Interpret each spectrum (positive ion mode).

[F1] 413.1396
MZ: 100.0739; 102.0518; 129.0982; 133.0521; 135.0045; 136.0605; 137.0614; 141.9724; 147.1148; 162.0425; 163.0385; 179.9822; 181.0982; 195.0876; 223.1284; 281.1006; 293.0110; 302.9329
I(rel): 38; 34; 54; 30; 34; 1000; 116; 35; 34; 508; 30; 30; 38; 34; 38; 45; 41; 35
ion: -; -; -; -; -; C4H10NO4+; -; -; -; -; C9H7O3+; -; -; -; -; C10H13N6O4+; -; -
Identity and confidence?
[M+H]+ of C15H20N6O8. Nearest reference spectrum N6-Threonylcarbamoyladenosine, CC(O)C(NC(=O)Nc1ncnc2c1ncn2C1OC(CO)C(O)C1O)C(=O)O; the fit is partial, so an isomer is as likely. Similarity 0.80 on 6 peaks. Observed at 2.9 min.

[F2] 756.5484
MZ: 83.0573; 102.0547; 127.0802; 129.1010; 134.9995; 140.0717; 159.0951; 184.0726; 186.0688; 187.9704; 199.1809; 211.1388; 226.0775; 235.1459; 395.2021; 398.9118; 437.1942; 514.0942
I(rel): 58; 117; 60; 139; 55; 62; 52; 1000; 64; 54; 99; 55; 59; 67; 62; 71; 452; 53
ion: -; C4H8NO2+; -; -; -; C7H10NO2+; -; -; -; -; -; -; -; C11H24O3P+; -; -; -; -
Which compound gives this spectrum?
Level 3: PC 34:3 | C42H78NO8P | [M+H]+. Observed at 6.0 min.

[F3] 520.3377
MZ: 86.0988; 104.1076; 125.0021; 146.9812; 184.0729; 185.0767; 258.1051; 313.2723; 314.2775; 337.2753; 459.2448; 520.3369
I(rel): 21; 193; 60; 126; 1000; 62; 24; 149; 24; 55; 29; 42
ion: -; C5H14NO+; -; -; -; -; -; C19H37O3+; -; C21H37O3+; -; C26H51NO7P+ (precursor)
Best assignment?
Composition C26H51NO7P+; not identified further. Observed at 6.5 min.

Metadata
Sample origin: Mus musculus
Mass spectrometer: maXis 4G
Sample metadata: material: esophagus; treatment: glycocholic acid gavage; extract: methanol-water (7:3)
Study: Bile acids gavage experiment
MassIVE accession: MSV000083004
